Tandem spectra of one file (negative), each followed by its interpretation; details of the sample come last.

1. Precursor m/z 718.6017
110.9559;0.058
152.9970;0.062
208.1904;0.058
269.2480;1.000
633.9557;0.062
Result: No confident match or formula. Eluted at 17.3 min. Energy setting: 30.

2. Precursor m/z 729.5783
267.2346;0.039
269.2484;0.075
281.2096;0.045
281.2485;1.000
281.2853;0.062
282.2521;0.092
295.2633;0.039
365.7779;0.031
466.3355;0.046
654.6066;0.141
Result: Unassigned. Eluted at 17.3 min. Energy setting: 30.

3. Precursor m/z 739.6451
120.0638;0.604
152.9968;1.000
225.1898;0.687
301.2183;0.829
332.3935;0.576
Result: Unassigned. Eluted at 17.3 min. Energy setting: 30.

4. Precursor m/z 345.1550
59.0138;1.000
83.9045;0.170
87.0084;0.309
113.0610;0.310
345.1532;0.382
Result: Composition C16H25O8-; not identified further. Eluted at 17.3 min. Energy setting: 30.
Peaks:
59.0138: C2H3O2-
87.0084: C3H3O3-
113.0610: C6H9O2-
345.1532: C16H25O8- (precursor)

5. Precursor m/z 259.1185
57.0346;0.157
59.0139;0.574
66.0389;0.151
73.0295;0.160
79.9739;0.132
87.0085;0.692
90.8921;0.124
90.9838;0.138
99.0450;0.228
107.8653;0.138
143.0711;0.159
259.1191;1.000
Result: Composition C12H19O6-; not identified further. Eluted at 17.3 min. Energy setting: 30.
Peaks:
57.0346: C3H5O-
59.0139: C2H3O2-
73.0295: C3H5O2- (C9H14O4 lost)
87.0085: C3H3O3- (C9H16O3 lost)
99.0450: C5H7O2- (C7H12O4 lost)
143.0711: C7H11O3- (C5H8O3 lost)
259.1191: C12H19O6- (precursor)

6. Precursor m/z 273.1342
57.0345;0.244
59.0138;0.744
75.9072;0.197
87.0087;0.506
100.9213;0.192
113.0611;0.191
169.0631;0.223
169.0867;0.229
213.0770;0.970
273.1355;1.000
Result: Composition C13H21O6-; not identified further. Eluted at 17.4 min. Energy setting: 30.
Peaks:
57.0345: C3H5O-
59.0138: C2H3O2-
87.0087: C3H3O3- (C10H18O3 lost)
113.0611: C6H9O2- (C7H12O4 lost)
169.0867: C9H13O3- (C4H8O3 lost)
213.0770: C10H13O5- (C3H8O lost)
273.1355: C13H21O6- (precursor)

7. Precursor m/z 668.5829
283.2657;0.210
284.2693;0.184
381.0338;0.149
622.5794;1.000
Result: Composition C40H78NO6-; not identified further. Eluted at 17.3 min. Energy setting: 30.
Peaks:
622.5794: C39H76NO4- (CH2O2 lost)

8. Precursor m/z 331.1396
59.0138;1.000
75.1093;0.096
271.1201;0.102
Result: Composition C15H23O8-; not identified further. Eluted at 17.3 min. Energy setting: 30.
Peaks:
59.0138: C2H3O2-

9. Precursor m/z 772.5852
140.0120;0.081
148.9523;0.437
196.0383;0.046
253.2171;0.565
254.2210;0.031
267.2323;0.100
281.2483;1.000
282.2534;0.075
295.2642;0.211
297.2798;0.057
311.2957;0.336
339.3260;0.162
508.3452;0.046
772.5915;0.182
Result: PE 38:1, C43H84NO8P, [M-H]-; phosphatidylethanolamine by its class-specific fragments. Eluted at 17.3 min. Energy setting: 30.
Peaks:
140.0120: C2H7NO4P-
148.9523: C2NO5P-•
196.0383: C5H11NO5P-
253.2171: C16H29O2-
267.2323: C17H31O2-
281.2483: C18H33O2-
295.2642: C19H35O2-
297.2798: C19H37O2-
311.2957: C20H39O2-
339.3260: C22H43O2-
772.5915: C43H83NO8P- (precursor)

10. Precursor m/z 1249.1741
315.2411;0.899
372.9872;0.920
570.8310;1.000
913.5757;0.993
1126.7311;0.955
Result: Unassigned. Eluted at 17.3 min. Energy setting: 30.

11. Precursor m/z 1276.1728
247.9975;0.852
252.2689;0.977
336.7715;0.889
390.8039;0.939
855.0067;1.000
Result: Not annotated. Eluted at 17.3 min. Energy setting: 30.

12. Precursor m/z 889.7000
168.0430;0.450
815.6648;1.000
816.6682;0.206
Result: Lipid SM 42:1;O3 (C47H95N2O7P, [M+CH3COO]-); chains and positions are not fixed. Eluted at 17.3 min. Energy setting: 30.
Peaks:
168.0430: C4H11NO4P-
815.6648: C46H92N2O7P- (C3H6O2 lost)

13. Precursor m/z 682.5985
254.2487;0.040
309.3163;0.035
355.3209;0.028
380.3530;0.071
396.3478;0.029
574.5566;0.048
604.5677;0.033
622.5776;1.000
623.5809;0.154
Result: Composition C41H80NO6-; not identified further. Eluted at 17.3 min. Energy setting: 30.
Peaks:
380.3530: C24H46NO2-
574.5566: C38H72NO2- (C3H8O4 lost)
622.5776: C39H76NO4- (C2H4O2 lost)

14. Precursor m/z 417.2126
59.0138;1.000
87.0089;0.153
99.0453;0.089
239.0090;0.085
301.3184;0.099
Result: Composition C20H33O9-; not identified further. Eluted at 17.3 min. Energy setting: 30.
Peaks:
59.0138: C2H3O2-
87.0089: C3H3O3-
99.0453: C5H7O2-

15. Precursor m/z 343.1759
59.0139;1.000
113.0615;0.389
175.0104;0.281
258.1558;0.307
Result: Composition C17H27O7-; not identified further. Eluted at 17.4 min. Energy setting: 30.
Peaks:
59.0139: C2H3O2-
113.0615: C6H9O2-

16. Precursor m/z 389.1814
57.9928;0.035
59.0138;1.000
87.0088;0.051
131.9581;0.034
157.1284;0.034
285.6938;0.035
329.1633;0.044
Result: Composition C18H29O9-; not identified further. Eluted at 17.4 min. Energy setting: 30.
Peaks:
59.0138: C2H3O2-
87.0088: C3H3O3-

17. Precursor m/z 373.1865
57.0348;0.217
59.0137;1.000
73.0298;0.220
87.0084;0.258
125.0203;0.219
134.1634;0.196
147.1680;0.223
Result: Composition C18H29O8-; not identified further. Eluted at 17.3 min. Energy setting: 30.
Peaks:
57.0348: C3H5O-
59.0137: C2H3O2-
73.0298: C3H5O2-
87.0084: C3H3O3-

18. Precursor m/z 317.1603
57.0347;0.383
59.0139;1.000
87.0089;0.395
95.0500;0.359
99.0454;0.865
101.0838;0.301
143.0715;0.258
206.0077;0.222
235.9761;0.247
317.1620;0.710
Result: Ion formula probably C15H25O7-. Eluted at 17.4 min. Energy setting: 30.
Peaks:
57.0347: C3H5O-
59.0139: C2H3O2-
87.0089: C3H3O3-
95.0500: C6H7O-
99.0454: C5H7O2-
143.0715: C7H11O3- (C8H14O4 lost)
317.1620: C15H25O7- (precursor)

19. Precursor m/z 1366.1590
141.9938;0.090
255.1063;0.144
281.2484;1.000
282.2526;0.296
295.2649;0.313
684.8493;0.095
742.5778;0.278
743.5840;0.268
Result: Not annotated. Eluted at 17.3 min. Energy setting: 30.

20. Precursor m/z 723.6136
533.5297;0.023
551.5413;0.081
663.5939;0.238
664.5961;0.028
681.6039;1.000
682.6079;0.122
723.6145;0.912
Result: Composition C44H83O7-; not identified further. Eluted at 17.3 min. Energy setting: 30.
Peaks:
551.5413: C36H71O3- (C8H12O4 lost)
663.5939: C42H79O5- (C2H4O2 lost)
681.6039: C42H81O6- (C2H2O lost)
723.6145: C44H83O7- (precursor)

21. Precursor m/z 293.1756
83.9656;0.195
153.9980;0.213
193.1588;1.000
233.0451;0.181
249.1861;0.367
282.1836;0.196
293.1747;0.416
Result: Composition C17H25O4-; not identified further. Eluted at 17.3 min. Energy setting: 30.
Peaks:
193.1588: C13H21O- (C4H4O3 lost)
249.1861: C16H25O2- (CO2 lost)
293.1747: C17H25O4- (precursor)

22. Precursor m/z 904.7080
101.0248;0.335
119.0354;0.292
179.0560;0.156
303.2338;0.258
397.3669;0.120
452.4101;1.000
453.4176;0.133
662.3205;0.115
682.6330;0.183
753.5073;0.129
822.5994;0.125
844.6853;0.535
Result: Likely formula C48H95NO10 ([M+CH3COO]-, ion C50H98NO12-). Eluted at 17.3 min. Energy setting: 30.
Peaks:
101.0248: C4H5O3-
119.0354: C4H7O4-
179.0560: C6H11O6-
303.2338: C20H31O2-
452.4101: C28H54NO3-

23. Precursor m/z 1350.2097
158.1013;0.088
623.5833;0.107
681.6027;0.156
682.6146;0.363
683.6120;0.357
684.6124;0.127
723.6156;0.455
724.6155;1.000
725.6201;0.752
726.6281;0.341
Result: No annotation. Eluted at 17.3 min. Energy setting: 30.

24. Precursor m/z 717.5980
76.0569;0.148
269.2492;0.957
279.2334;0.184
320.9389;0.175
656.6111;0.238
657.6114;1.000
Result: No confident match or formula. Eluted at 17.3 min. Energy setting: 30.

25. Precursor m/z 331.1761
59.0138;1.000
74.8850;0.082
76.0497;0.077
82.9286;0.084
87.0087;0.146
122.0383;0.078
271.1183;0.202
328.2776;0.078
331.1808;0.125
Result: Composition C16H27O7-; not identified further. Eluted at 17.3 min. Energy setting: 30.
Peaks:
59.0138: C2H3O2-
87.0087: C3H3O3-
271.1183: C13H19O6- (C3H8O lost)

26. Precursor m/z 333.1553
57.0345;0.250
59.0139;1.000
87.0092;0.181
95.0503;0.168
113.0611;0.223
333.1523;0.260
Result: Composition C15H25O8-; not identified further. Eluted at 17.3 min. Energy setting: 30.
Peaks:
57.0345: C3H5O-
59.0139: C2H3O2-
87.0092: C3H3O3-
95.0503: C6H7O-
113.0611: C6H9O2-
333.1523: C15H25O8- (precursor)

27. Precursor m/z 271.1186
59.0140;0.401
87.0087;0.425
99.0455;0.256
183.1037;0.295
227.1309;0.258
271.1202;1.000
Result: Composition C13H19O6-; not identified further. Eluted at 17.4 min. Energy setting: 30.
Peaks:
59.0140: C2H3O2-
87.0087: C3H3O3- (C10H16O3 lost)
99.0455: C5H7O2- (C8H12O4 lost)
271.1202: C13H19O6- (precursor)

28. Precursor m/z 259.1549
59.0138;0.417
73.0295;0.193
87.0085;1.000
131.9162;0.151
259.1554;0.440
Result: Composition C13H23O5-; not identified further. Eluted at 17.3 min. Energy setting: 30.
Peaks:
59.0138: C2H3O2-
73.0295: C3H5O2- (C10H18O3 lost)
87.0085: C3H3O3- (C10H20O2 lost)
259.1554: C13H23O5- (precursor)

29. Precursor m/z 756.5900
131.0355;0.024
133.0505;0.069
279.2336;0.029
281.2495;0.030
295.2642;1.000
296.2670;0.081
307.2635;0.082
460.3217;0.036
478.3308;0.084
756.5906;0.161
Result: Likely formula C43H84NO7P ([M-H]-, ion C43H83NO7P-). Class: Glycerophospholipids. Eluted at 17.3 min. Energy setting: 30.
Peaks:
133.0505: C5H9O4-
295.2642: C19H35O2-
307.2635: C20H35O2-
478.3308: C24H49NO6P-
756.5906: C43H83NO7P- (precursor)

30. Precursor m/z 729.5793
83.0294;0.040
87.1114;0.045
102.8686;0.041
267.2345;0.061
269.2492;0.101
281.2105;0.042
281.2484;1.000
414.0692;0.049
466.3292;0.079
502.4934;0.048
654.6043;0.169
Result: No annotation. Eluted at 17.3 min. Energy setting: 30.

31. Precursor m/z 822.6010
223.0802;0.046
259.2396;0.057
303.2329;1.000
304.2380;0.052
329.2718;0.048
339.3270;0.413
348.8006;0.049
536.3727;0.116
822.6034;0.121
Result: Likely formula C47H86NO8P ([M-H]-, ion C47H85NO8P-). Class: Glycerophospholipids. Eluted at 17.3 min. Energy setting: 30.
Peaks:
303.2329: C20H31O2-
339.3270: C22H43O2-
536.3727: C27H55NO7P-
822.6034: C47H85NO8P- (precursor)

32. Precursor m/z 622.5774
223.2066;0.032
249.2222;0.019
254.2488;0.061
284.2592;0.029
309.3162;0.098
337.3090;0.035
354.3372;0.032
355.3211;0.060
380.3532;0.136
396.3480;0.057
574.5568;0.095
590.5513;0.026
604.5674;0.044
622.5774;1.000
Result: Composition C39H76NO4-; not identified further. Eluted at 17.3 min. Energy setting: 30.
Peaks:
223.2066: C15H27O-
249.2222: C17H29O-
254.2488: C16H32NO-
284.2592: C17H34NO2-
309.3162: C21H41O-
354.3372: C22H44NO2-
355.3211: C22H43O3-
380.3532: C24H46NO2-
396.3480: C24H46NO3-
574.5568: C38H72NO2- (CH4O2 lost)
590.5513: C38H72NO3- (CH4O lost)
604.5674: C39H74NO3- (H2O lost)
622.5774: C39H76NO4- (precursor)

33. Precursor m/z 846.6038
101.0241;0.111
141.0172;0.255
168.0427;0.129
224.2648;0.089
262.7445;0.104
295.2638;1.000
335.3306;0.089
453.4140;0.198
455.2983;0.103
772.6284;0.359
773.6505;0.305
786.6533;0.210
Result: No annotation. Eluted at 17.3 min. Energy setting: 30.

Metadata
Instrument: Thermo Orbitrap ID-X Tribrid
Sample: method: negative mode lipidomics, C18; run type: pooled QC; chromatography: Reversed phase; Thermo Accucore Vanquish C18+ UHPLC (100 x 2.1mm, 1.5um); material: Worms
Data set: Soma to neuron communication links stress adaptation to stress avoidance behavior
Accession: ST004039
